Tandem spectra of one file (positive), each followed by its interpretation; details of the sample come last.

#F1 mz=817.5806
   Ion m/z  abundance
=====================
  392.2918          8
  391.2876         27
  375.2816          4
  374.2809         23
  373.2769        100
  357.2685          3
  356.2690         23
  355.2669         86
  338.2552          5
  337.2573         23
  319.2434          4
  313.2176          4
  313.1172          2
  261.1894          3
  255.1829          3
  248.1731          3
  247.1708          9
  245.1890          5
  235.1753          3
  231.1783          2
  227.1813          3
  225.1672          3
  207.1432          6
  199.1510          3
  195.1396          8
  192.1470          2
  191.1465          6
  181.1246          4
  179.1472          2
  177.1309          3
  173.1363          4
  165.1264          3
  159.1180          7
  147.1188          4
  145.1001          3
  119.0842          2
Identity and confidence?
Tentative composition C48H81O10+. RT = 289 s.
Candidates for C24H40O5 [2M+H]+, with the chance of each: cholic acid, CC(CCC(=O)O)C1CCC2C3C(O)CC4CC(O)CCC4(C)C3CC(O)C12C 30% | none of these 70%
Annotated peaks: m/z 159.1180 C12H15+ | m/z 195.1396 C12H19O2+ | m/z 245.1890 C17H25O+ | m/z 247.1708 C16H23O2+ | m/z 319.2434 C24H31+ | m/z 355.2669 C24H35O2+ | m/z 373.2769 C24H37O3+ | m/z 391.2876 C24H39O4+

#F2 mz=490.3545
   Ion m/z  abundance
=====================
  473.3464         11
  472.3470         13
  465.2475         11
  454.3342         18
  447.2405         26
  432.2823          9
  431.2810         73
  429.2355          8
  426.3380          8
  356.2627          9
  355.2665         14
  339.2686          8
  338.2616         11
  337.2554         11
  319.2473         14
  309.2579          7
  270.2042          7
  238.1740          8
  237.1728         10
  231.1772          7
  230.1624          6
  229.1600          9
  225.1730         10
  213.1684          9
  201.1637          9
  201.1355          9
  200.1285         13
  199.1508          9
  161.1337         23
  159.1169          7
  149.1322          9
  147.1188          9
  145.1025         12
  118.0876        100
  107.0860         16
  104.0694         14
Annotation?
Tentative composition C29H48NO5+. Class: Steroids and steroid derivatives. RT = 297 s.
Annotated peaks: m/z 104.0694 C4H10NO2+ | m/z 107.0860 C8H11+ | m/z 118.0876 C5H12NO2+ | m/z 145.1025 C11H13+ | m/z 147.1188 C11H15+ | m/z 149.1322 C11H17+ | m/z 159.1169 C12H15+ | m/z 161.1337 C12H17+ | m/z 199.1508 C15H19+ | m/z 200.1285 C10H18NO3+ | m/z 201.1637 C15H21+ | m/z 229.1600 C16H21O+ | m/z 231.1772 C16H23O+ | m/z 237.1728 C11H25O5+ | m/z 309.2579 C23H33+ | m/z 319.2473 C17H35O5+ | m/z 339.2686 C24H35O+ | m/z 355.2665 C24H35O2+ | m/z 356.2627 C23H34NO2+ | m/z 426.3380 C28H44NO2+ loss of CH2O2 + H2O | m/z 431.2810 C26H39O5+ loss of C3H9N | m/z 454.3342 C29H44NO3+ loss of 2 H2O | m/z 472.3470 C29H46NO4+ loss of H2O

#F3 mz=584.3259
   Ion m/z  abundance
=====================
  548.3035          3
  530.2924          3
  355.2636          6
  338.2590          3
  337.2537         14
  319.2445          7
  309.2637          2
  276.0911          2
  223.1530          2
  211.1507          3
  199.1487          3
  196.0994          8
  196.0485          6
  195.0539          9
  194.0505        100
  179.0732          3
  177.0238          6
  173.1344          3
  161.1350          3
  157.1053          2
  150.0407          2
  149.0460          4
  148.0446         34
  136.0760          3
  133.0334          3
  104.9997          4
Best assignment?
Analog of Met-bMCA (CSCCC(NC(=O)CCC(C)C1CCC2C3C(O)C(O)C4CC(O)CCC4(C)C3CCC12C)C(=O)O); mass difference +43.9898, +CO2. That gives C30H49NO8S ([M+H]+). Most simply a carboxyl group added, position undetermined. The link is tentative. RT = 309 s.
Annotated peaks: m/z 133.0334 C5H9O2S+ | m/z 148.0446 C5H10NO2S+ | m/z 150.0407 C4H8NO5+ | m/z 157.1053 C9H17S+ | m/z 173.1344 C13H17+ | m/z 177.0238 C6H9O4S+ | m/z 194.0505 C6H12NO4S+ | m/z 196.0485 C5H10NO7+ | m/z 199.1487 C15H19+ | m/z 309.2637 C20H37S+ | m/z 355.2636 C24H35O2+ | m/z 530.2924 C30H44NO5S+ loss of 3 H2O | m/z 548.3035 C30H46NO6S+ loss of 2 H2O

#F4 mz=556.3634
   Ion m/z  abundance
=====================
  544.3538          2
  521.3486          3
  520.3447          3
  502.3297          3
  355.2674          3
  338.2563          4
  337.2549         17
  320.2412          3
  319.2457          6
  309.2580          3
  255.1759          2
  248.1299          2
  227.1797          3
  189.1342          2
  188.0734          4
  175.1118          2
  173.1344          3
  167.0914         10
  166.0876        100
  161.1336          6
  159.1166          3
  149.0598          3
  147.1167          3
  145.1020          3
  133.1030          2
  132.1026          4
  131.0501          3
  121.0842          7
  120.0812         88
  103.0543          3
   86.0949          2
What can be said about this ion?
Composition C33H50NO6+; not identified further. Class: Steroids and steroid derivatives. RT = 314 s.
Annotated peaks: m/z 120.0812 C8H10N+ | m/z 132.1026 C6H14NO2+ | m/z 161.1336 C12H17+ | m/z 166.0876 C9H12NO2+ | m/z 188.0734 C11H10NO2+ | m/z 319.2457 C24H31+ | m/z 337.2549 C24H33O+

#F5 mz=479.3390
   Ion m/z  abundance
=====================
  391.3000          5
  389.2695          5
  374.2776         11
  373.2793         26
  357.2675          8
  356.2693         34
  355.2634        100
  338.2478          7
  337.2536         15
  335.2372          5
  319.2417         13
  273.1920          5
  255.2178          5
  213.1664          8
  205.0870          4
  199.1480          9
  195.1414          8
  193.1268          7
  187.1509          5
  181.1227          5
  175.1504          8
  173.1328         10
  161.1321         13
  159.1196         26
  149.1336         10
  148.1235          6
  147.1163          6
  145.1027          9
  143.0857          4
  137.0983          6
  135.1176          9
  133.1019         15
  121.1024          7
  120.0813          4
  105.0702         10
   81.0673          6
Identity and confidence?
Level 3: C28H46O6 | [M+H]+ | CC(CCC(=O)OCC=CCO)C1CCC2C3C(O)C(O)C4CC(O)CCC4(C)C3CCC12C or isomer. RT = 318 s.
Annotated peaks: m/z 105.0702 C8H9+ | m/z 121.1024 C9H13+ | m/z 133.1019 C10H13+ | m/z 135.1176 C10H15+ | m/z 145.1027 C11H13+ | m/z 147.1163 C11H15+ | m/z 149.1336 C11H17+ | m/z 161.1321 C12H17+ | m/z 173.1328 C13H17+ | m/z 175.1504 C13H19+ | m/z 181.1227 C11H17O2+ | m/z 187.1509 C14H19+ | m/z 199.1480 C15H19+ | m/z 213.1664 C16H21+ | m/z 373.2793 C24H37O3+

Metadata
Mass spectrometer: maXis
This injection: method: maXis Q-ToF LC-MS/MS; material: synthetic conjugated bile acid mixture (bile acids CA, CDCA, DCA, HDCA, UDCA, muricholic acids with amino acids); run type: standard
Study: Synthetic Conjugated Bile Acid Mixtures qtof
Keywords: bile acids, synthesis, standards
